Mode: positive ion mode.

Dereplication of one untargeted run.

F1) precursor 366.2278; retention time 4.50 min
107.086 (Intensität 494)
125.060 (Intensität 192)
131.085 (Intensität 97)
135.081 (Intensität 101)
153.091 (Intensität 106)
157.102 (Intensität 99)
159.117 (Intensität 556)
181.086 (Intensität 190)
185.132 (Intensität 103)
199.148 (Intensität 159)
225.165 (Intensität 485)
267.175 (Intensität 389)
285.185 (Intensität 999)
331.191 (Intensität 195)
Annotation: C20H32NO5+; most likely C20H28O5 as [M+NH4]+. No structure assigned. Confidence 0.95.
Peaks: 107.086: C8H11+ | 125.060: C7H9O2+ | 131.085: C10H11+ | 135.081: C9H11O+ | 153.091: C9H13O2+ | 157.102: C12H13+ | 159.117: C12H15+ | 181.086: C10H13O3+ (loss of C10H19NO2) | 185.132: C14H17+ (loss of C6H15NO5) | 199.148: C15H19+ (loss of C5H13NO5) | 225.165: C17H21+ (loss of C3H11NO5) | 267.175: C19H23O+ (loss of CH9NO4) | 285.185: C19H25O2+ (loss of CH7NO3) | 331.191: C20H27O4+ (loss of H2O + NH3)

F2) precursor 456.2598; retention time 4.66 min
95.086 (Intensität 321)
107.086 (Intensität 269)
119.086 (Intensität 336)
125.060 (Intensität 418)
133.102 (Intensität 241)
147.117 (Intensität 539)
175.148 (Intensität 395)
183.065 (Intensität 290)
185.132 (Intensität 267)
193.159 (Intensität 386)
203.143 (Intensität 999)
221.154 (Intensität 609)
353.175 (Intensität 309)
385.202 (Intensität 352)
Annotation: C23H38NO8+; most likely C23H34O8 as [M+NH4]+. No structure assigned. Confidence 0.99.
Peaks: 95.086: C7H11+ | 107.086: C8H11+ | 119.086: C9H11+ | 125.060: C7H9O2+ | 133.102: C10H13+ | 147.117: C11H15+ | 175.148: C13H19+ | 183.065: C9H11O4+ | 185.132: C14H17+ | 193.159: C13H21O+ | 203.143: C14H19O+ | 221.154: C14H21O2+ | 353.175: C22H25O4+ (loss of CH13NO4) | 385.202: C23H29O5+ (loss of H9NO3)

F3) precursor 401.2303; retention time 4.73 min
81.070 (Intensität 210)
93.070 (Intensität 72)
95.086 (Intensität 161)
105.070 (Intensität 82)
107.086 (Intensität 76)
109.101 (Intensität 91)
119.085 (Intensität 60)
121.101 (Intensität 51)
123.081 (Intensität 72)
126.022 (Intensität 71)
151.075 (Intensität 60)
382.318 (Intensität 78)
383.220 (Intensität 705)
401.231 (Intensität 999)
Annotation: C22H34NaO5+; most likely C22H34O5 as [M+Na]+. No structure assigned. Confidence 0.95.
Peaks: 81.070: C6H9+ | 93.070: C7H9+ | 95.086: C7H11+ | 105.070: C8H9+ | 107.086: C8H11+ | 109.101: C8H13+ | 119.085: C9H11+ | 121.101: C9H13+ | 123.081: C8H11O+ | 151.075: C9H11O2+ | 383.220: C22H32NaO4+ (loss of H2O) | 401.231: C22H34NaO5+ precursor

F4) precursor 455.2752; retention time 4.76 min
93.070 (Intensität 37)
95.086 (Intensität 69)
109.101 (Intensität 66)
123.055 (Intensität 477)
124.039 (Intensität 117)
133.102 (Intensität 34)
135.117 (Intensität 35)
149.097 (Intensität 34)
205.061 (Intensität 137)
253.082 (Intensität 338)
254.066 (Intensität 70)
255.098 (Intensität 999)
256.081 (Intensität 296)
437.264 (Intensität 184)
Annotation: Tentative composition C23H39N2O7+. Confidence 0.78.
Peaks: 95.086: C7H11+ | 109.101: C8H13+ | 123.055: C6H7N2O+ | 124.039: C6H6NO2+ | 205.061: C10H9N2O3+ | 253.082: C11H13N2O5+ | 254.066: C11H12NO6+ | 255.098: C11H15N2O5+ | 256.081: C11H14NO6+ (loss of C12H25NO) | 437.264: C23H37N2O6+ (loss of H2O)

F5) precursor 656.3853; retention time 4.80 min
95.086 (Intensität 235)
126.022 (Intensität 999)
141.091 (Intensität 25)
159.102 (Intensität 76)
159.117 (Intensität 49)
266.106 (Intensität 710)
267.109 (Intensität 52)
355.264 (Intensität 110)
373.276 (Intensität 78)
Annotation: Composition C34H58NO9S+; not identified further. Likely class: Steroids and steroid derivatives. Confidence 0.97.
Peaks: 95.086: C7H11+ | 126.022: C2H8NO3S+ | 159.102: C8H15O3+ | 159.117: C12H15+ | 266.106: C10H20NO5S+ | 355.264: C24H35O2+ | 373.276: C24H37O3+

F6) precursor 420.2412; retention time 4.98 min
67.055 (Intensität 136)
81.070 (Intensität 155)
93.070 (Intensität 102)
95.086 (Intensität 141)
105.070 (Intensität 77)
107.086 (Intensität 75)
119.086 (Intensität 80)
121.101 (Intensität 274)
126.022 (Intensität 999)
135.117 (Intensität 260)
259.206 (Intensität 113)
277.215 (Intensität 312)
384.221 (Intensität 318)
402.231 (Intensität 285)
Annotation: C20H38NO6S+; most likely C20H37NO6S as [M+H]+. No structure assigned. Confidence 0.83.
Peaks: 67.055: C5H7+ | 81.070: C6H9+ | 93.070: C7H9+ | 95.086: C7H11+ | 105.070: C8H9+ | 107.086: C8H11+ | 119.086: C9H11+ | 121.101: C9H13+ | 126.022: C2H8NO3S+ | 135.117: C10H15+ | 259.206: C18H27O+ (loss of C2H11NO5S) | 277.215: C18H29O2+ (loss of C2H9NO4S) | 384.221: C20H34NO4S+ (loss of 2 H2O) | 402.231: C20H36NO5S+ (loss of H2O)

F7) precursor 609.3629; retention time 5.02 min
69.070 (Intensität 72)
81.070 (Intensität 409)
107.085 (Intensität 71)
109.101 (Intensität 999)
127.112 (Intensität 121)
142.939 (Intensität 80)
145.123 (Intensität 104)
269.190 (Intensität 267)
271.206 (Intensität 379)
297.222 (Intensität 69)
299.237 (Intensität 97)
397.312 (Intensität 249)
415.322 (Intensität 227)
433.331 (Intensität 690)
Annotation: Composition C33H53O10+; not identified further. Likely class: Steroids and steroid derivatives. Confidence 0.95.
Peaks: 69.070: C5H9+ | 81.070: C6H9+ | 107.085: C8H11+ | 109.101: C8H13+ | 127.112: C8H15O+ | 145.123: C8H17O2+ | 269.190: C19H25O+ | 271.206: C19H27O+ | 297.222: C21H29O+ | 299.237: C21H31O+ | 397.312: C27H41O2+ | 415.322: C27H43O3+ (loss of C6H10O7) | 433.331: C27H45O4+ (loss of C6H8O6)

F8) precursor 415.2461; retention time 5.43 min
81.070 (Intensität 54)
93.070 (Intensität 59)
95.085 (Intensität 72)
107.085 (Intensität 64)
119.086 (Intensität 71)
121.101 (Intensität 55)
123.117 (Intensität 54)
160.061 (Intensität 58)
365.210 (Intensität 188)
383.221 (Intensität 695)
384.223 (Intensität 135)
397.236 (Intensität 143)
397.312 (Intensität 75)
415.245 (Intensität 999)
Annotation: C23H36NaO5+; most likely C23H36O5 as [M+Na]+. No structure assigned. Confidence 0.92.
Peaks: 81.070: C6H9+ | 93.070: C7H9+ | 95.085: C7H11+ | 107.085: C8H11+ | 119.086: C9H11+ | 121.101: C9H13+ | 123.117: C9H15+ | 383.221: C22H32NaO4+ (loss of CH4O) | 397.236: C23H34NaO4+ (loss of H2O) | 415.245: C23H36NaO5+ precursor

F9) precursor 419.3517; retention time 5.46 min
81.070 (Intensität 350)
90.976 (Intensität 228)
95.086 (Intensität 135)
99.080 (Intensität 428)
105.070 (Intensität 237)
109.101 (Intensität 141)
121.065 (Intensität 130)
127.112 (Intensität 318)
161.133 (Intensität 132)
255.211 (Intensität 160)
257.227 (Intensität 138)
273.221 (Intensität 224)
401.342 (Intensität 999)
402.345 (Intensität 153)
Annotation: Composition C27H47O3+; not identified further. Likely class: Steroids and steroid derivatives. Confidence 1.00.
Peaks: 81.070: C6H9+ | 95.086: C7H11+ | 99.080: C6H11O+ | 105.070: C8H9+ | 109.101: C8H13+ | 121.065: C8H9O+ | 127.112: C8H15O+ | 161.133: C12H17+ | 257.227: C19H29+ (loss of C8H18O3) | 273.221: C19H29O+ (loss of C8H18O2) | 401.342: C27H45O2+ (loss of H2O)

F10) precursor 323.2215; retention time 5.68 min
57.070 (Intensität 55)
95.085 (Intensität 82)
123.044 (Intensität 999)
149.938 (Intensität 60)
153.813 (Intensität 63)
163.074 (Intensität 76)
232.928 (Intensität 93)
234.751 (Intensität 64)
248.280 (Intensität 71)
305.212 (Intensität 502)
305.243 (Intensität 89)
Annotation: C19H31O4+; most likely C19H30O4 as [M+H]+. No structure assigned. Confidence 0.92.
Peaks: 57.070: C4H9+ | 95.085: C7H11+ | 123.044: C7H7O2+ | 305.212: C19H29O3+ (loss of H2O)
Ranked candidates for C19H30O4 [M+H]+: 0.17 O=C(O)CCCCCCCCCCCCc1cc(O)cc(O)c1 (in silico) | 0.83 not listed

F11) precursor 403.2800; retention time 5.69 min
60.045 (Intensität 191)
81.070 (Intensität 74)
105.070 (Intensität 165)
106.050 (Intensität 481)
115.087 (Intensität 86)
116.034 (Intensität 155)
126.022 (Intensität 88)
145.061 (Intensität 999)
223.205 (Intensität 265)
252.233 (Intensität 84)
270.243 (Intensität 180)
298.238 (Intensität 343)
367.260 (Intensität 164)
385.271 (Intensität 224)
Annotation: C20H39N2O6+; most likely C20H38N2O6 as [M+H]+. No structure assigned. Likely class: Carboxylic acids and derivatives. Confidence 0.97.
Peaks: 60.045: C2H6NO+ | 81.070: C6H9+ | 105.070: C8H9+ | 106.050: C3H8NO3+ | 115.087: C5H11N2O+ | 116.034: C4H6NO3+ | 145.061: C5H9N2O3+ | 223.205: C15H27O+ (loss of C5H12N2O5) | 252.233: C16H30NO+ (loss of C4H9NO5) | 270.243: C16H32NO2+ (loss of C4H7NO4) | 298.238: C17H32NO3+ (loss of C3H7NO3) | 367.260: C20H35N2O4+ (loss of 2 H2O) | 385.271: C20H37N2O5+ (loss of H2O)
Ranked candidates for C20H38N2O6 [M+H]+: 0.12 CC(C)CCCCCCCCCC(O)CC(=O)NCC(=O)NC(CO)C(=O)O (in silico) | 0.06 CCCCCCCCCCCCC(O)CC(=O)NCC(=O)NC(CO)C(=O)O (in silico) | 0.82 not listed

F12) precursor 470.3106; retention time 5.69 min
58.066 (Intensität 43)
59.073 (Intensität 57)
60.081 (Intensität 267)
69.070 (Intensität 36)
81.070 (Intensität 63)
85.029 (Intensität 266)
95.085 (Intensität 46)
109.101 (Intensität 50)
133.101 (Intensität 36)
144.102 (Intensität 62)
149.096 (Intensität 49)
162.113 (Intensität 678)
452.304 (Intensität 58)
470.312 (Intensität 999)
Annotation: Tentative composition C25H44NO7+. Confidence 0.70.
Peaks: 58.066: C3H8N+ | 60.081: C3H10N+ | 69.070: C5H9+ | 81.070: C6H9+ | 85.029: C4H5O2+ | 95.085: C7H11+ | 109.101: C8H13+ | 133.101: C10H13+ | 144.102: C7H14NO2+ | 149.096: C10H13O+ | 162.113: C7H16NO3+ | 470.312: C25H44NO7+ precursor

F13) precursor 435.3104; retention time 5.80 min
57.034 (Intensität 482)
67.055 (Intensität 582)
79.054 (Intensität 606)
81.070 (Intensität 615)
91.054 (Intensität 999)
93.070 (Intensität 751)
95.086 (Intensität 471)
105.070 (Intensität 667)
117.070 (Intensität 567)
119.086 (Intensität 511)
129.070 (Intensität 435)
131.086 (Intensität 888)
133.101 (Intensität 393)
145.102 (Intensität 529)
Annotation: Tentative composition C26H43O5+. Confidence 0.79.
Peaks: 57.034: C3H5O+ | 67.055: C5H7+ | 79.054: C6H7+ | 81.070: C6H9+ | 91.054: C7H7+ | 93.070: C7H9+ | 95.086: C7H11+ | 105.070: C8H9+ | 117.070: C9H9+ | 119.086: C9H11+ | 129.070: C10H9+ | 131.086: C10H11+ | 133.101: C10H13+ | 145.102: C11H13+

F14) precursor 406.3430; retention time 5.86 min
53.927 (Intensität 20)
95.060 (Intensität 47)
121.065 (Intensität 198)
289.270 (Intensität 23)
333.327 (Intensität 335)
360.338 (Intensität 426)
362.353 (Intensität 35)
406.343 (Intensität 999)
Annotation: C24H44N3O2+; most likely C24H43N3O2 as [M+H]+. No structure assigned. Likely class: Carboxylic acids and derivatives. Confidence 0.96.
Peaks: 95.060: C5H7N2+ | 121.065: C8H9O+ | 333.327: C22H41N2+ (loss of C2H3NO2) | 360.338: C23H42N3+ (loss of CH2O2) | 362.353: C23H44N3+ (loss of CO2) | 406.343: C24H44N3O2+ precursor

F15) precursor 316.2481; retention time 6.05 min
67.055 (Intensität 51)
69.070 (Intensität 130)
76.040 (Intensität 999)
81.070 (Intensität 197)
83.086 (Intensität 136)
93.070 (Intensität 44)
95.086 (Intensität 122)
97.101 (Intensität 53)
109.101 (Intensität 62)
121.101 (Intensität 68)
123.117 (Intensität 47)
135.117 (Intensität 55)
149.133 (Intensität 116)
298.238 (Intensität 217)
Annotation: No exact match. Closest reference: 3-hydroxyundecanoyl glycine, CCCCCCCCC(O)CC(=O)NCC(=O)O ([M+H]+ 260.1856), shifted by +56.0626 (+C4H8). (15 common, 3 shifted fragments) So [M+H]+ of C17H33NO4. Probably C4H8 more (longer chain); the site is not known. The formula is firmer than the structure.
Peaks: 67.055: C5H7+ | 69.070: C5H9+ | 76.040: C2H6NO2+ | 81.070: C6H9+ | 83.086: C6H11+ | 93.070: C7H9+ | 95.086: C7H11+ | 97.101: C7H13+ | 109.101: C8H13+ | 121.101: C9H13+ (loss of C8H21NO4) | 123.117: C9H15+ (loss of C8H19NO4) | 135.117: C10H15+ (loss of C7H19NO4) | 149.133: C11H17+ (loss of C6H17NO4) | 298.238: C17H32NO3+ (loss of H2O)

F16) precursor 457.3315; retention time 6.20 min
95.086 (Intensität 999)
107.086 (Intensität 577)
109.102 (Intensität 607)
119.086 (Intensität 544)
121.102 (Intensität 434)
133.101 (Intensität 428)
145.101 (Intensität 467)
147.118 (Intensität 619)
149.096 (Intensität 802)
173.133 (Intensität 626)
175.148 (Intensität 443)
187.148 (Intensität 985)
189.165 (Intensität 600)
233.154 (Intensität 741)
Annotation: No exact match. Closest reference: Asiatic Acid, CC1CCC2(C(=O)O)CCC3(C)C(=CCC4C5(C)CC(O)C(O)C(C)(CO)C5CCC43C)C2C1C ([M+H-H2O]+ 471.3469), shifted by -14.0157 (-CH2). (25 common, 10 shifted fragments) That gives C29H45O4+. The link is tentative.
Peaks: 95.086: C7H11+ | 107.086: C8H11+ | 109.102: C8H13+ | 119.086: C9H11+ | 121.102: C9H13+ | 133.101: C10H13+ | 145.101: C11H13+ | 147.118: C11H15+ | 173.133: C13H17+ | 175.148: C13H19+ | 187.148: C14H19+ | 189.165: C14H21+ | 233.154: C15H21O2+

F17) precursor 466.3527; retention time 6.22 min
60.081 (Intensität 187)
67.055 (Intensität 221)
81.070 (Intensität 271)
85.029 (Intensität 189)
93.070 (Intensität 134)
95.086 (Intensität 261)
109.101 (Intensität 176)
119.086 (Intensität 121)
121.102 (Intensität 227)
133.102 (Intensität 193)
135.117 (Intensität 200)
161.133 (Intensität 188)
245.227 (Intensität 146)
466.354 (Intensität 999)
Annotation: Lipid: CAR 20:3;O (C27H47NO5, [M+H]+).
Peaks: 60.081: C3H10N+ | 67.055: C5H7+ | 81.070: C6H9+ | 85.029: C4H5O2+ | 93.070: C7H9+ | 95.086: C7H11+ | 109.101: C8H13+ | 119.086: C9H11+ | 121.102: C9H13+ | 133.102: C10H13+ | 135.117: C10H15+ | 161.133: C12H17+ | 245.227: C18H29+ | 466.354: C27H48NO5+ precursor

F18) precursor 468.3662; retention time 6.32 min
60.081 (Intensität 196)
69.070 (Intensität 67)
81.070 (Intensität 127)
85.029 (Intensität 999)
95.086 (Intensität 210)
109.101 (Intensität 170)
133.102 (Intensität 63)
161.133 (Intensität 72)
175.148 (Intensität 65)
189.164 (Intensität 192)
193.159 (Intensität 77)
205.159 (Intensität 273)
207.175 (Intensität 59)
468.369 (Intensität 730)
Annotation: acylcarnitine; CAR 20:2;O; C27H49NO5; [M+H]+. Only the carbons, unsaturation and extra oxygens of the chain are known.
Peaks: 60.081: C3H10N+ | 69.070: C5H9+ | 81.070: C6H9+ | 85.029: C4H5O2+ | 95.086: C7H11+ | 109.101: C8H13+ | 133.102: C10H13+ | 161.133: C12H17+ | 175.148: C13H19+ | 189.164: C14H21+ | 193.159: C13H21O+ | 205.159: C14H21O+ | 207.175: C14H23O+ | 468.369: C27H50NO5+ precursor

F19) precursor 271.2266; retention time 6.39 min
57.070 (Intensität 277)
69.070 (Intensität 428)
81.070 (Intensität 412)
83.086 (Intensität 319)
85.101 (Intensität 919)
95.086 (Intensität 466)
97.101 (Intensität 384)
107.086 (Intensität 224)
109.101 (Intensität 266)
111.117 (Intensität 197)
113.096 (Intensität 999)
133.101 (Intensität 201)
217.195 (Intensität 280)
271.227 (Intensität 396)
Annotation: C16H31O3+; most likely C16H30O3 as [M+H]+. No structure assigned. Confidence 0.92.
Peaks: 57.070: C4H9+ | 69.070: C5H9+ | 81.070: C6H9+ (loss of C10H22O3) | 83.086: C6H11+ (loss of C10H20O3) | 85.101: C6H13+ (loss of C10H18O3) | 95.086: C7H11+ (loss of C9H20O3) | 97.101: C7H13+ (loss of C9H18O3) | 107.086: C8H11+ (loss of C8H20O3) | 109.101: C8H13+ (loss of C8H18O3) | 111.117: C8H15+ (loss of C8H16O3) | 113.096: C7H13O+ (loss of C9H18O2) | 133.101: C10H13+ (loss of C6H18O3) | 217.195: C16H25+ (loss of 3 H2O) | 271.227: C16H31O3+ precursor
Ranked candidates for C16H30O3 [M+H]+: 0.30 10-keto palmitic acid, CCCCCCC(=O)CCCCCCCCC(=O)O | 0.70 not listed

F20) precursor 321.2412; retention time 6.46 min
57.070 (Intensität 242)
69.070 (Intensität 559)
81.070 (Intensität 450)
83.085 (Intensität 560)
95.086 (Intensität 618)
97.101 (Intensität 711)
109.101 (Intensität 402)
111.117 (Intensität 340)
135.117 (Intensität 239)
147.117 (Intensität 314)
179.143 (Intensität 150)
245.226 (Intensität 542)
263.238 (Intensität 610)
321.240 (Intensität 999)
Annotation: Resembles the [M+H-2H2O]+ spectrum of bempedoic acid (CC(C)(CCCCCC(O)CCCCCC(C)(C)C(=O)O)C(=O)O, m/z 309.2424); the precursor differs by +C. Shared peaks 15, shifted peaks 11. Ion formula C20H33O3+. The scaffold is a hypothesis.
Peaks: 57.070: C4H9+ | 69.070: C5H9+ | 81.070: C6H9+ | 83.085: C6H11+ | 95.086: C7H11+ | 97.101: C7H13+ | 109.101: C8H13+ | 111.117: C8H15+ | 135.117: C10H15+ (loss of C10H18O3) | 147.117: C11H15+ (loss of C9H18O3) | 245.226: C18H29+ (loss of C2H4O3) | 263.238: C18H31O+ (loss of C2H2O2) | 321.240: C20H33O3+ precursor

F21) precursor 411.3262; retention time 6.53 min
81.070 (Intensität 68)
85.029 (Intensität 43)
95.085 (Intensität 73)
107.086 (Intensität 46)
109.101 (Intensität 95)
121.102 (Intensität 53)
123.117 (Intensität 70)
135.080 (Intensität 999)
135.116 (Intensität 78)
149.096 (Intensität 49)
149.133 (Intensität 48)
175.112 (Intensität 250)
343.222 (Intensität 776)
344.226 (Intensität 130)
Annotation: Composition C28H43O2+; not identified further. Confidence 0.92.
Peaks: 81.070: C6H9+ | 85.029: C4H5O2+ | 95.085: C7H11+ | 107.086: C8H11+ | 109.101: C8H13+ | 121.102: C9H13+ | 123.117: C9H15+ | 135.080: C9H11O+ | 135.116: C10H15+ | 149.096: C10H13O+ | 149.133: C11H17+ | 175.112: C12H15O+

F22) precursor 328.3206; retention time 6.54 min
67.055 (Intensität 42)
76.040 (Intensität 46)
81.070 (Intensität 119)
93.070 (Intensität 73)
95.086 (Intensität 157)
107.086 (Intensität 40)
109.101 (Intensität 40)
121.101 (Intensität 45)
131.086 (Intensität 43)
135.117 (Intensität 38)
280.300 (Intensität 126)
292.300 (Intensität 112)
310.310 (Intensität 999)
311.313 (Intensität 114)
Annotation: C20H42NO2+; most likely C20H41NO2 as [M+H]+. No structure assigned. Likely class: Organooxygen compounds. Confidence 0.97.
Peaks: 67.055: C5H7+ | 76.040: C2H6NO2+ | 81.070: C6H9+ | 93.070: C7H9+ | 95.086: C7H11+ | 121.101: C9H13+ | 280.300: C19H38N+ (loss of CH4O2) | 292.300: C20H38N+ (loss of 2 H2O) | 310.310: C20H40NO+ (loss of H2O)

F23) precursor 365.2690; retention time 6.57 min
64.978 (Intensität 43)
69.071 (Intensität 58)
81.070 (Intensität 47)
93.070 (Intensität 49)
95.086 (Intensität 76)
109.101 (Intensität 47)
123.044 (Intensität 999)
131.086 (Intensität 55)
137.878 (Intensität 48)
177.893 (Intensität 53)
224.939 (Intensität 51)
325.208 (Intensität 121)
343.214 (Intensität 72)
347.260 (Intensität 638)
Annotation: Composition C22H37O4+; not identified further. Confidence 0.99.
Peaks: 69.071: C5H9+ | 81.070: C6H9+ | 93.070: C7H9+ | 95.086: C7H11+ | 109.101: C8H13+ | 123.044: C7H7O2+ | 131.086: C10H11+ | 347.260: C22H35O3+ (loss of H2O)

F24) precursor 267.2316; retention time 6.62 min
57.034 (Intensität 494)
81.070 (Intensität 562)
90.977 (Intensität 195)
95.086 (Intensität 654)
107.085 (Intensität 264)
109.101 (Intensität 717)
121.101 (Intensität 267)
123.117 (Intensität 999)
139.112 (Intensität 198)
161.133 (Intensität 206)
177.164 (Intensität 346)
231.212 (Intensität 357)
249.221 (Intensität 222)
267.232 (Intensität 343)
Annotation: C17H31O2+; most likely C17H30O2 as [M+H]+. No structure assigned. Confidence 0.76.
Peaks: 57.034: C3H5O+ | 81.070: C6H9+ (loss of C11H22O2) | 95.086: C7H11+ (loss of C10H20O2) | 107.085: C8H11+ (loss of C9H20O2) | 109.101: C8H13+ (loss of C9H18O2) | 121.101: C9H13+ (loss of C8H18O2) | 123.117: C9H15+ (loss of C8H16O2) | 139.112: C9H15O+ (loss of C8H16O) | 177.164: C13H21+ (loss of C4H10O2) | 231.212: C17H27+ (loss of 2 H2O) | 249.221: C17H29O+ (loss of H2O) | 267.232: C17H31O2+ precursor

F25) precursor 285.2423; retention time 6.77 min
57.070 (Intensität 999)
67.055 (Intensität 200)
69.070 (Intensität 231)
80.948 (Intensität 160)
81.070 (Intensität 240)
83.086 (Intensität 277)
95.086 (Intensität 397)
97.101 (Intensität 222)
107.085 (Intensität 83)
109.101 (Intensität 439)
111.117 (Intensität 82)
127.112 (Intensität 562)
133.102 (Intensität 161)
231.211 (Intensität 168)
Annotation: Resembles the [M+H-H2O]+ spectrum of 9,10-Dihydroxystearic acid (CCCCCCCCC(O)C(O)CCCCCCCC(=O)O, m/z 299.2581); the precursor differs by -CH2. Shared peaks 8, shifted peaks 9. Ion formula C17H33O3+. The scaffold is a hypothesis.
Peaks: 57.070: C4H9+ | 67.055: C5H7+ | 69.070: C5H9+ | 81.070: C6H9+ | 83.086: C6H11+ | 95.086: C7H11+ (loss of C10H22O3) | 97.101: C7H13+ (loss of C10H20O3) | 109.101: C8H13+ (loss of C9H20O3) | 111.117: C8H15+ (loss of C9H18O3) | 127.112: C8H15O+ (loss of C9H18O2) | 133.102: C10H13+ (loss of C7H20O3) | 231.211: C17H27+ (loss of 3 H2O)

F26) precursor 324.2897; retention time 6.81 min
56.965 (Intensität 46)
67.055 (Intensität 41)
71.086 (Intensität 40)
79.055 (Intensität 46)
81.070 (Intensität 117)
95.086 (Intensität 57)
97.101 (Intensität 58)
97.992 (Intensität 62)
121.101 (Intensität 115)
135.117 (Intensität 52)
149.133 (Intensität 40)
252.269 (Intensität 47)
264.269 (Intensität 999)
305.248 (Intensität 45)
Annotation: Composition C20H38NO2+; not identified further. Likely class: Sphingolipids. Confidence 1.00.
Peaks: 67.055: C5H7+ | 71.086: C5H11+ | 79.055: C6H7+ | 81.070: C6H9+ | 95.086: C7H11+ | 97.101: C7H13+ | 121.101: C9H13+ | 135.117: C10H15+ (loss of C10H23NO2) | 149.133: C11H17+ (loss of C9H21NO2) | 252.269: C17H34N+ (loss of C3H4O2) | 264.269: C18H34N+ (loss of C2H4O2)

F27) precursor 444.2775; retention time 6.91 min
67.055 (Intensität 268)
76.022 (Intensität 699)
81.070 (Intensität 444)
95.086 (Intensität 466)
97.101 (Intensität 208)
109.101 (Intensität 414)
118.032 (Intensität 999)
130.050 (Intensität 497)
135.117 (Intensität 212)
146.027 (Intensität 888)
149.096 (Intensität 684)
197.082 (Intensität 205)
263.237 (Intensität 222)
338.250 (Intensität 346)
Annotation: Tentative composition C23H42NO5S+. Confidence 0.54.
Peaks: 67.055: C5H7+ | 76.022: C2H6NS+ | 81.070: C6H9+ | 95.086: C7H11+ | 97.101: C7H13+ | 109.101: C8H13+ | 118.032: C4H8NOS+ | 130.050: C5H8NO3+ | 135.117: C10H15+ | 146.027: C5H8NO2S+ | 149.096: C10H13O+ | 197.082: C10H13O4+ | 263.237: C18H31O+ (loss of C5H11NO4S) | 338.250: C20H36NOS+ (loss of C3H6O4)

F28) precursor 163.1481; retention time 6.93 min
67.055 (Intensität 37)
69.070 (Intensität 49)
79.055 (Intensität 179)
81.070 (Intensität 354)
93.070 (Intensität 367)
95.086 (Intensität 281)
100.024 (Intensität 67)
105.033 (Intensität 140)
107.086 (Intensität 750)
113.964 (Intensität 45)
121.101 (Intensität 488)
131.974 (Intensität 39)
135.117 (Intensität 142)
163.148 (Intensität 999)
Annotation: Composition C12H19+; not identified further. Confidence 0.99.
Peaks: 67.055: C5H7+ (loss of C7H12) | 69.070: C5H9+ (loss of C7H10) | 79.055: C6H7+ (loss of C6H12) | 81.070: C6H9+ (loss of C6H10) | 93.070: C7H9+ (loss of C5H10) | 95.086: C7H11+ (loss of C5H8) | 107.086: C8H11+ (loss of C4H8) | 121.101: C9H13+ (loss of C3H6) | 135.117: C10H15+ (loss of C2H4) | 163.148: C12H19+ precursor

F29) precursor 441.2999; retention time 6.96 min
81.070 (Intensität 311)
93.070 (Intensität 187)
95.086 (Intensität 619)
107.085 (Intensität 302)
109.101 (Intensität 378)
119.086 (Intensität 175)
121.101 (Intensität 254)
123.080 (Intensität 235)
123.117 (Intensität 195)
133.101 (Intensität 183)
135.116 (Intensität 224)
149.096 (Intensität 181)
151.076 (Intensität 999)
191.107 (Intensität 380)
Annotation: Tentative composition C28H41O4+. Confidence 0.69.
Peaks: 81.070: C6H9+ | 93.070: C7H9+ | 95.086: C7H11+ | 107.085: C8H11+ | 109.101: C8H13+ | 119.086: C9H11+ | 121.101: C9H13+ | 123.080: C8H11O+ | 123.117: C9H15+ | 133.101: C10H13+ | 135.116: C10H15+ | 149.096: C10H13O+ | 151.076: C9H11O2+ | 191.107: C12H15O2+
Ranked candidates for C28H40O4 [M+H]+: 0.33 13'-carboxy-gamma-tocotrienol, CC(=CCCC(C)=CCCC1(C)CCc2cc(O)c(C)c(C)c2O1)CCC=C(C)C(=O)O | 0.05 CC(=CCCC1(C)CCc2cc(O)cc(C)c2O1)CCC=C(C)CC(C)C=C(C)C(=O)O | 0.03 CC(=CCCC(C)=CCCC1(C)CCc2c(C)c(O)cc(C)c2O1)CCC=C(C)C(=O)O | 0.59 not listed

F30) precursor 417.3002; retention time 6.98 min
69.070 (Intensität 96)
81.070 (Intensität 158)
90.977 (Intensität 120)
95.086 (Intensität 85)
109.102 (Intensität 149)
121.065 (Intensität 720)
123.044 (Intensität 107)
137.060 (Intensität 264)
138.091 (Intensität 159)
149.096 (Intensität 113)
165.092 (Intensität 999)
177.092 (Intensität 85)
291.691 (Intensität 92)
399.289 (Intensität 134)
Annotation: Tentative composition C26H41O4+. Confidence 0.89.
Peaks: 69.070: C5H9+ | 81.070: C6H9+ | 95.086: C7H11+ | 109.102: C8H13+ | 121.065: C8H9O+ | 123.044: C7H7O2+ | 137.060: C8H9O2+ | 149.096: C10H13O+ | 165.092: C10H13O2+ | 177.092: C11H13O2+ | 399.289: C26H39O3+ (loss of H2O)
